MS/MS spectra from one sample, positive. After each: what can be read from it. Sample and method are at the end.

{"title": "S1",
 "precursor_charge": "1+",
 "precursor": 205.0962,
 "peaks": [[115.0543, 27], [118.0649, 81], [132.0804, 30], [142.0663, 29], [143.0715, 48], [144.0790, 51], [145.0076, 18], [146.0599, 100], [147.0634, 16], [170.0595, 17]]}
[M+H]+, C11H12N2O2, NC(Cc1c[nH]c2ccccc12)C(=O)O, Tryptophan [level 2]. tR 64 s.
Annotated peaks: 170.0595: C11H8NO+ (H2O + NH3 lost) | 146.0599: C9H8NO+ (C2H5NO lost) | 144.0790: C10H10N+ (CH3NO2 lost) | 132.0804: C9H10N+ (piece *Cc1c[nH]c2ccccc12) | 118.0649: C8H8N+ (piece *c1c[nH]c2ccccc12) | 115.0543: C9H7+ (C2H6N2O2 lost)

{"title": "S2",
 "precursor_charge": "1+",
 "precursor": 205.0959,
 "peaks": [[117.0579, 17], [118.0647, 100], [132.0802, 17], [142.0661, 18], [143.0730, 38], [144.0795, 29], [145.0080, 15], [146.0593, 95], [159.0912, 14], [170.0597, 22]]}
C11H12N2O2, seen as [M+H]+. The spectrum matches Tryptophan, NC(Cc1c[nH]c2ccccc12)C(=O)O (MSI level 2). tR 66 s.
Annotated peaks: 170.0597: C11H8NO+ (H2O + NH3 lost) | 159.0912: C10H11N2+ tryptophan immonium | 146.0593: C9H8NO+ (C2H5NO lost) | 144.0795: C10H10N+ (CH3NO2 lost) | 142.0661: C10H8N+ (CH5NO2 lost) | 132.0802: C9H10N+ (piece *Cc1c[nH]c2ccccc12) | 118.0647: C8H8N+ (piece *c1c[nH]c2ccccc12)

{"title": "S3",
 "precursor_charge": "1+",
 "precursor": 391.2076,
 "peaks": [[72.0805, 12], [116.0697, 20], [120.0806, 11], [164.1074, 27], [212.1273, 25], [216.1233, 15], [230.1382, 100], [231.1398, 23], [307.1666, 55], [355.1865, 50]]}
Likely formula C17H30N2O8 ([M+H]+, ion C17H31N2O8+). Class: Carboxylic acids and derivatives. tR 85 s.
Annotated peaks: 355.1865: C17H27N2O6+ (2 H2O lost) | 307.1666: C16H23N2O4+ (CH8O4 lost) | 230.1382: C11H20NO4+ | 216.1233: C10H18NO4+ | 212.1273: C11H18NO3+ | 164.1074: C10H14NO+ | 120.0806: C8H10N+ | 116.0697: C5H10NO2+ | 72.0805: C4H10N+
Chance of each structure for C17H30N2O8 [M+H]+: CC(C)CC(NCC(=O)C(O)C(O)C(O)CO)C(=O)N1CCCC1C(=O)O (in silico), p=0.17 | CCC(C)C(NCC(=O)C(O)C(O)C(O)CO)C(=O)N1CCCC1C(=O)O (in silico), p=0.03 | not listed, p=0.80

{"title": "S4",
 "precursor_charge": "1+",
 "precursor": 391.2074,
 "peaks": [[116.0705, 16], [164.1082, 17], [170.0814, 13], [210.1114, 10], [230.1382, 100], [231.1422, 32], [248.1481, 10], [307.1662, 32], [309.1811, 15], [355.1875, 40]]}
Likely formula C17H30N2O8 ([M+H]+, ion C17H31N2O8+). Class: Carboxylic acids and derivatives. tR 88 s.
Annotated peaks: 355.1875: C17H27N2O6+ (2 H2O lost) | 309.1811: C16H25N2O4+ (CH6O4 lost) | 307.1662: C16H23N2O4+ (CH8O4 lost) | 248.1481: C11H22NO5+ | 230.1382: C11H20NO4+ | 210.1114: C11H16NO3+ | 170.0814: C8H12NO3+ | 116.0705: C5H10NO2+
Chance of each structure for C17H30N2O8 [M+H]+: CC(C)CC(NCC(=O)C(O)C(O)C(O)CO)C(=O)N1CCCC1C(=O)O (in silico), p=0.17 | CCC(C)C(NCC(=O)C(O)C(O)C(O)CO)C(=O)N1CCCC1C(=O)O (in silico), p=0.03 | not listed, p=0.80

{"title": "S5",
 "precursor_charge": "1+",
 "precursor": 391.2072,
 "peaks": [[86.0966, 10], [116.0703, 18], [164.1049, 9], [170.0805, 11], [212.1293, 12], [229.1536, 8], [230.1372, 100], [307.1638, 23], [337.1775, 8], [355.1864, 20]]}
Likely formula C17H30N2O8 ([M+H]+, ion C17H31N2O8+). Class: Carboxylic acids and derivatives. tR 102 s.
Annotated peaks: 355.1864: C17H27N2O6+ (2 H2O lost) | 337.1775: C17H25N2O5+ (3 H2O lost) | 307.1638: C16H23N2O4+ (CH8O4 lost) | 230.1372: C11H20NO4+ | 229.1536: C11H21N2O3+ | 212.1293: C11H18NO3+ | 170.0805: C8H12NO3+ | 164.1049: C10H14NO+ | 116.0703: C5H10NO2+ | 86.0966: C5H12N+
Chance of each structure for C17H30N2O8 [M+H]+: CC(C)CC(NCC(=O)C(O)C(O)C(O)CO)C(=O)N1CCCC1C(=O)O (in silico), p=0.17 | CCC(C)C(NCC(=O)C(O)C(O)C(O)CO)C(=O)N1CCCC1C(=O)O (in silico), p=0.03 | not listed, p=0.80

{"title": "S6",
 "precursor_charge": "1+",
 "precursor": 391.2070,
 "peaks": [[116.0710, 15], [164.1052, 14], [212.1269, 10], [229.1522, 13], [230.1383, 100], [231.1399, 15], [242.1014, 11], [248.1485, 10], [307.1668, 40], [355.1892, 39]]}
Likely formula C17H30N2O8 ([M+H]+, ion C17H31N2O8+). Class: Carboxylic acids and derivatives. tR 104 s.
Annotated peaks: 307.1668: C16H23N2O4+ (CH8O4 lost) | 248.1485: C11H22NO5+ | 242.1014: C11H16NO5+ | 230.1383: C11H20NO4+ | 229.1522: C11H21N2O3+ | 212.1269: C11H18NO3+ | 164.1052: C10H14NO+ | 116.0710: C5H10NO2+
Chance of each structure for C17H30N2O8 [M+H]+: CC(C)CC(NCC(=O)C(O)C(O)C(O)CO)C(=O)N1CCCC1C(=O)O (in silico), p=0.17 | CCC(C)C(NCC(=O)C(O)C(O)C(O)CO)C(=O)N1CCCC1C(=O)O (in silico), p=0.03 | not listed, p=0.80

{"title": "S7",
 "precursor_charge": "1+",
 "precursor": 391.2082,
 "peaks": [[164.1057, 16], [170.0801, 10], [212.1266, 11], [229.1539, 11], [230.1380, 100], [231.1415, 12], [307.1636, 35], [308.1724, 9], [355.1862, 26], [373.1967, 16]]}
Likely formula C17H30N2O8 ([M+H]+, ion C17H31N2O8+). tR 106 s.
Annotated peaks: 373.1967: C17H29N2O7+ (H2O lost) | 355.1862: C17H27N2O6+ (2 H2O lost) | 307.1636: C16H23N2O4+ (CH8O4 lost) | 230.1380: C11H20NO4+ | 229.1539: C11H21N2O3+ | 212.1266: C11H18NO3+ | 170.0801: C8H12NO3+ | 164.1057: C10H14NO+
Chance of each structure for C17H30N2O8 [M+H]+: CC(C)CC(NCC(=O)C(O)C(O)C(O)CO)C(=O)N1CCCC1C(=O)O (in silico), p=0.17 | CCC(C)C(NCC(=O)C(O)C(O)C(O)CO)C(=O)N1CCCC1C(=O)O (in silico), p=0.03 | not listed, p=0.80

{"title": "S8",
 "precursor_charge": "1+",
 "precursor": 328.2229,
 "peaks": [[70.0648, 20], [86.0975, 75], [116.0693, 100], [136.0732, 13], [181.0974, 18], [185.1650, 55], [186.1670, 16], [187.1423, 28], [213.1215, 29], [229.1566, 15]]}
Likely formula C16H29N3O4 ([M+H]+, ion C16H30N3O4+). Class: Carboxylic acids and derivatives. tR 114 s.
Annotated peaks: 213.1215: C10H17N2O3+ | 187.1423: C9H19N2O2+ | 185.1650: C10H21N2O+ | 181.0974: C9H13N2O2+ | 116.0693: C5H10NO2+ | 86.0975: C5H12N+ | 70.0648: C4H8N+

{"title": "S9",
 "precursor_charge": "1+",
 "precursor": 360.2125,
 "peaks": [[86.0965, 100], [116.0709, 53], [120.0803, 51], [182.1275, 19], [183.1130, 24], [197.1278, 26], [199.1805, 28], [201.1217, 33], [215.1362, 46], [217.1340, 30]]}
Likely formula C16H29N3O6 ([M+H]+, ion C16H30N3O6+). tR 124 s.
Annotated peaks: 217.1340: C13H17N2O+ | 201.1217: C9H17N2O3+ | 199.1805: C11H23N2O+ | 197.1278: C10H17N2O2+ | 183.1130: C9H15N2O2+ | 182.1275: C9H16N3O+ | 120.0803: C8H10N+ | 116.0709: C5H10NO2+ | 86.0965: C5H12N+

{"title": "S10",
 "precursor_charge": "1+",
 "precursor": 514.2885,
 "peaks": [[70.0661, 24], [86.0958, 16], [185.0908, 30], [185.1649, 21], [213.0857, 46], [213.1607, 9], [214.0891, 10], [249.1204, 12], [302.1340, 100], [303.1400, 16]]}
Likely formula C23H39N5O8 ([M+H]+, ion C23H40N5O8+). Class: Polypeptides. tR 130 s.
Annotated peaks: 302.1340: C12H20N3O6+ | 213.1607: C11H21N2O2+ | 213.0857: C9H13N2O4+ | 185.1649: C10H21N2O+ | 185.0908: C8H13N2O3+ | 86.0958: C5H12N+ | 70.0661: C4H8N+

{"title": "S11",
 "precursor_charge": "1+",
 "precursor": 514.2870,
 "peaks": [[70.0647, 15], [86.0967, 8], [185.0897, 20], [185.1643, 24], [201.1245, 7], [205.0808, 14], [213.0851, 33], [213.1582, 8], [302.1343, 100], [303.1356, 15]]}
Likely formula C23H39N5O8 ([M+H]+, ion C23H40N5O8+). Class: Polypeptides. tR 134 s.
Annotated peaks: 302.1343: C12H20N3O6+ | 213.1582: C11H21N2O2+ | 205.0808: C7H13N2O5+ | 201.1245: C9H17N2O3+ | 185.1643: C10H21N2O+ | 86.0967: C5H12N+ | 70.0647: C4H8N+

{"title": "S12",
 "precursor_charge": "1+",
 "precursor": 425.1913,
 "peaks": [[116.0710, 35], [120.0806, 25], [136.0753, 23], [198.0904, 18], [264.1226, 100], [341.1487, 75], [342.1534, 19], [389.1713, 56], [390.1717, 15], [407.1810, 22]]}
Likely formula C20H28N2O8 ([M+H]+, ion C20H29N2O8+). Class: Carboxylic acids and derivatives. tR 135 s.
Annotated peaks: 407.1810: C20H27N2O7+ (H2O lost) | 389.1713: C20H25N2O6+ (2 H2O lost) | 341.1487: C19H21N2O4+ (CH8O4 lost) | 264.1226: C14H18NO4+ | 198.0904: C13H12NO+ | 136.0753: C8H10NO+ | 120.0806: C8H10N+ | 116.0710: C5H10NO2+
Chance of each structure for C20H28N2O8 [M+H]+: O=C(CNC(Cc1ccccc1)C(=O)N1CCCC1C(=O)O)C(O)C(O)C(O)CO (in silico), p=0.19 | O=C(O)C1CCCN1C(=O)C(Cc1ccccc1)NCC1(O)OC(CO)C(O)C1O (in silico), p=0.04 | not listed, p=0.77

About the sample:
Sample origin: Pseudomonas aeruginosa
Instrument: impact
This injection: porcine gastric mucin % w/v: 0.5; medium: Soothill artificial sputum medium; strain: PAO1; time: 72 h; setting: static 24-well plate, 37 C
Dataset: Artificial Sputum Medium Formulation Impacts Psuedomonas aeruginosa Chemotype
